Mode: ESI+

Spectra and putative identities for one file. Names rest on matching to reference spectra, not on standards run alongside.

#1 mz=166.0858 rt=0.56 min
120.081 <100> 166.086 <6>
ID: C9H11NO2, seen as [M+H]+. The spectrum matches Phenylalanine, NC(Cc1ccccc1)C(=O)O (MSI level 2). Compound class: Organic acids and derivatives / Carboxylic acids and derivatives.
Peak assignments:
- 166.086: C9H12NO2+ (precursor)
- 120.081: C8H10N+ (CH2O2 lost)

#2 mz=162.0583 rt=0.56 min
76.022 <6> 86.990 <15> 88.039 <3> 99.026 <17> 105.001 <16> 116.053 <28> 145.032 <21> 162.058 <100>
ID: Composition C6H12NO2S+; not identified further. Class: Carboxylic acids and derivatives.
Peak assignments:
- 162.058: C6H12NO2S+ (precursor)
- 145.032: C6H9O2S+ (NH3 lost)
- 116.053: C5H10NS+ (CH2O2 lost)
- 105.001: C3H5O2S+ (C3H7N lost)
- 99.026: C5H7S+ (CH5NO2 lost)
- 88.039: C3H6NO2+ (C3H6S lost)
- 86.990: C3H3OS+ (C3H9NO lost)
- 76.022: C2H6NS+ (C4H6O2 lost)

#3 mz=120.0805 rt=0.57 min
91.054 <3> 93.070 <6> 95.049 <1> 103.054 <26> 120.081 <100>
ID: Composition C8H10N+; not identified further. Possibly formed in the source.
Peak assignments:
- 120.081: C8H10N+ (precursor)
- 103.054: C8H7+ (NH3 lost)
- 93.070: C7H9+ (HCN lost)
- 91.054: C7H7+ (CH3N lost)

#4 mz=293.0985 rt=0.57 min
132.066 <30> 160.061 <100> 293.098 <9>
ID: Level 2: EDTA | C10H16N2O8 | [M+H]+ | C(CN(CC(=O)O)CC(=O)O)N(CC(=O)O)CC(=O)O. (Organic acids and derivatives > Carboxylic acids and derivatives).
Peak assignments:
- 293.098: C10H17N2O8+ (precursor)
- 160.061: C6H10NO4+ from *CCN(CC(=O)O)CC(=O)O
- 132.066: C5H10NO3+

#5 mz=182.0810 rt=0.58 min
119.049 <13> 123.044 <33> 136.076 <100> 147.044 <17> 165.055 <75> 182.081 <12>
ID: Putatively Tyrosine (C9H11NO3, [M+H]+): NC(Cc1ccc(O)cc1)C(=O)O.
Peak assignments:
- 182.081: C9H12NO3+ (precursor)
- 165.055: C9H9O3+ (NH3 lost)
- 147.044: C9H7O2+ (H2O + NH3 lost)
- 136.076: C8H10NO+ (CH2O2 lost)
- 123.044: C7H7O2+ (C2H5NO lost)
- 119.049: C8H7O+ (CH5NO2 lost)

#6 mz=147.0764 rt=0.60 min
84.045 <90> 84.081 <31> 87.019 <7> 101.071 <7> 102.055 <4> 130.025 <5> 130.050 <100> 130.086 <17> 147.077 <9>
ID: Neutral formula C5H10N2O3 ([M+H]+); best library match Glutamine, SMILES N=C(O)CCC(N)C(=O)O.
Peak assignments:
- 147.077: C5H11N2O3+ (precursor)
- 130.050: C5H8NO3+ (NH3 lost)
- 102.055: C4H8NO2+ (CH3NO lost)
- 101.071: C4H9N2O+ (CH2O2 lost)
- 84.045: C4H6NO+ (CH5NO2 lost)

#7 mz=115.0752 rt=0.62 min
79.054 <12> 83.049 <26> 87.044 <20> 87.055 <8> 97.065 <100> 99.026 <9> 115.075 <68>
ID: C6H11O2+; most likely C6H10O2 as [M+H]+. No structure assigned.
Peak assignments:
- 115.075: C6H11O2+ (precursor)
- 97.065: C6H9O+ (H2O lost)
- 87.044: C4H7O2+ (C2H4 lost)
- 83.049: C5H7O+ (CH4O lost)
- 79.054: C6H7+ (2 H2O lost)
Structure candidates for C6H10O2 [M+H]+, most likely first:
- 3-hexenoic acid, CCC=CCC(=O)O 19%
- 5-Hexanolide, CC1CCCC(=O)O1 6%
- Hexane-2,5-dione, CC(=O)CCC(C)=O 6%
- 4-Methyl-2-pentenoic acid, CC(C)C=CC(=O)O 5%
- Cyclopentanecarboxylic acid, O=C(O)C1CCCC1 4%
- other 60%

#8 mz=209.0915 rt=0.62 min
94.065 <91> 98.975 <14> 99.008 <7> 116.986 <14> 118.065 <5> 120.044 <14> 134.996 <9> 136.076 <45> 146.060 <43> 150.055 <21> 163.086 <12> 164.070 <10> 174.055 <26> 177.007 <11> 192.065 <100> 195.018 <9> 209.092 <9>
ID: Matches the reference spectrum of Kynurenine. Formula C10H12N2O3, ion [M+H]+, structure Nc1ccccc1C(=O)CC(N)C(=O)O. Belongs to Organic oxygen compounds / Organooxygen compounds.
Peak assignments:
- 209.092: C10H13N2O3+ (precursor)
- 192.065: C10H10NO3+ (NH3 lost)
- 174.055: C10H8NO2+ (H2O + NH3 lost)
- 164.070: C9H10NO2+ (CH3NO lost)
- 163.086: C9H11N2O+ (CH2O2 lost)
- 150.055: C8H8NO2+ (C2H5NO lost)
- 146.060: C9H8NO+ (CH5NO2 lost)
- 136.076: C8H10NO+ from *CC(=O)c1ccccc1N
- 120.044: C7H6NO+ from *C(=O)c1ccccc1N
- 118.065: C8H8N+ (C2H5NO3 lost)
- 99.008: C4H3O3+
- 94.065: C6H8N+ from *c1ccccc1N

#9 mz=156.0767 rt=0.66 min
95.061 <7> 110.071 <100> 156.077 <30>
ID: Best structure, with high confidence: histidine, NC(Cc1c[nH]cn1)C(=O)O (C6H9N3O2, [M+H]+). Class: Carboxylic acids and derivatives.
Peak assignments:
- 156.077: C6H10N3O2+ (precursor)
- 110.071: C5H8N3+ histidine immonium
- 95.061: C5H7N2+ (CH3NO2 lost)
Structure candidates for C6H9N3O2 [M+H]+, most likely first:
- histidine, NC(Cc1c[nH]cn1)C(=O)O 91%
- other 9%

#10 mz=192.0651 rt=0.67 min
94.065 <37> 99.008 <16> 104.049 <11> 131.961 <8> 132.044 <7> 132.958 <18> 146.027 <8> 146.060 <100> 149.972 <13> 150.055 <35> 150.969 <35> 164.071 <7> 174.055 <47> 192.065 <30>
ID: Composition C10H10NO3+; not identified further. Possibly an in-source product of 8.
Peak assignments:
- 192.065: C10H10NO3+ (precursor)
- 174.055: C10H8NO2+ (H2O lost)
- 164.071: C9H10NO2+ (CO lost)
- 150.055: C8H8NO2+ (C2H2O lost)
- 146.060: C9H8NO+ (CH2O2 lost)
- 132.044: C8H6NO+ (C2H4O2 lost)
- 104.049: C7H6N+ (C3H4O3 lost)
- 99.008: C4H3O3+ (C6H7N lost)
- 94.065: C6H8N+ (C4H2O3 lost)

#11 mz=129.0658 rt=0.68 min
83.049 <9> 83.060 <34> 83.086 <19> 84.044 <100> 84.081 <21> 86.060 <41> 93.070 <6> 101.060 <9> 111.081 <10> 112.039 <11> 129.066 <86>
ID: Composition C5H9N2O2+; not identified further.
Peak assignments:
- 129.066: C5H9N2O2+ (precursor)
- 112.039: C5H6NO2+ (NH3 lost)
- 86.060: C4H8NO+ (HNCO lost)
- 84.044: C4H6NO+ (CH3NO lost)
- 83.060: C4H7N2+ (CH2O2 lost)
Structure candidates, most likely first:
- Glutamine, NC(=O)CCC(N)C(=O)O as [M+H-H2O]+ 30%
- 1,4-diazepane-2,3-dione, O=C1NCCCNC1=O as [M+H]+ 3%
- other 67%

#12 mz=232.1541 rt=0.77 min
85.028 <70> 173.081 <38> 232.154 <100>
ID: Composition C11H22NO4+; not identified further.
Peak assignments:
- 232.154: C11H22NO4+ (precursor)
- 173.081: C8H13O4+ (C3H9N lost)
- 85.028: C4H5O2+

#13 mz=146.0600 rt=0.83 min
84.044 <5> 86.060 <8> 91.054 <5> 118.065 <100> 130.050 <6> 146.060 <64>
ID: Composition C9H8NO+; not identified further.
Peak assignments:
- 146.060: C9H8NO+ (precursor)
- 118.065: C8H8N+ (CO lost)
- 91.054: C7H7+ (C2HNO lost)

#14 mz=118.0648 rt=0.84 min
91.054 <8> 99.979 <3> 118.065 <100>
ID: Composition C8H8N+; not identified further.
Peak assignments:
- 118.065: C8H8N+ (precursor)
- 91.054: C7H7+ (HCN lost)

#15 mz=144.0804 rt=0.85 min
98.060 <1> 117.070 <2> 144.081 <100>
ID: Composition C10H10N+; not identified further.
Peak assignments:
- 144.081: C10H10N+ (precursor)
- 117.070: C9H9+ (HCN lost)

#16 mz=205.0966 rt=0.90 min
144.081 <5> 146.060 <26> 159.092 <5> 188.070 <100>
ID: Putatively Tryptophan (C11H12N2O2, [M+H]+): C(=O)(O)C(N)Cc1c[nH]c2ccccc12 The spectrum does not separate it from O=C(O)CNCc1c[nH]c2ccccc12. Belongs to Organoheterocyclic compounds > Indoles and derivatives.
Peak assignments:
- 188.070: C11H10NO2+ (NH3 lost)
- 159.092: C10H11N2+ (CH2O2 lost)
- 146.060: C9H8NO+ (C2H5NO lost)
- 144.081: C10H10N+ (CH3NO2 lost)

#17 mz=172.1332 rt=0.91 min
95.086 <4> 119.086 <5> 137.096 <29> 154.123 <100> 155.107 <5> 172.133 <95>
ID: gabapentin, C9H17NO2, [M+H]+, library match (level 2). SMILES NCC1(CC(=O)O)CCCCC1. Belongs to Organic acids and derivatives > Carboxylic acids and derivatives.
Peak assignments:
- 172.133: C9H18NO2+ (precursor)
- 155.107: C9H15O2+ (NH3 lost)
- 154.123: C9H16NO+ (H2O lost)
- 137.096: C9H13O+ (H2O + NH3 lost)
- 119.086: C9H11+ (2 H2O + NH3 lost)
- 95.086: C7H11+ (C2H7NO2 lost)

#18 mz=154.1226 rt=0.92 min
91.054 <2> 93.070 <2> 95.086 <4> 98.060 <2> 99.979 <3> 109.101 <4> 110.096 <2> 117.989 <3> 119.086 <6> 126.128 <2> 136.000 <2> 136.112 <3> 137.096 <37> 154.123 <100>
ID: Composition C9H16NO+; not identified further.
Peak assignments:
- 154.123: C9H16NO+ (precursor)
- 137.096: C9H13O+ (NH3 lost)
- 136.112: C9H14N+ (H2O lost)
- 126.128: C8H16N+ (CO lost)
- 119.086: C9H11+ (H2O + NH3 lost)
- 110.096: C7H12N+ (C2H4O lost)
- 109.101: C8H13+ (CH3NO lost)
- 98.060: C5H8NO+ (C4H8 lost)
- 95.086: C7H11+ (C2H5NO lost)
- 93.070: C7H9+ (C2H7NO lost)
- 91.054: C7H7+ (C2H9NO lost)

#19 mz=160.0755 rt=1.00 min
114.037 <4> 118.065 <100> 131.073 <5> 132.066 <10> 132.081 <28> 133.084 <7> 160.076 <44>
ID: C10H10NO+; most likely C10H9NO as [M+H]+. No structure assigned. Class: Indoles and derivatives.
Peak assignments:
- 160.076: C10H10NO+ (precursor)
- 132.081: C9H10N+ (CO lost)
- 118.065: C8H8N+ (C2H2O lost)
Structure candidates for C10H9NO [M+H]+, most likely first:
- Indole-3-acetaldehyde, O=CCc1c[nH]c2ccccc12 28%
- other 72%

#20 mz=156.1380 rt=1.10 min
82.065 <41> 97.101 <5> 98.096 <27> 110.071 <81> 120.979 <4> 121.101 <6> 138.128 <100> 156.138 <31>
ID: Composition C9H18NO+; not identified further.
Peak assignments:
- 156.138: C9H18NO+ (precursor)
- 138.128: C9H16N+ (H2O lost)
- 121.101: C9H13+ (H2O + NH3 lost)
- 98.096: C6H12N+ (C3H6O lost)
- 97.101: C7H13+ (C2H5NO lost)
- 82.065: C5H8N+ (C4H10O lost)
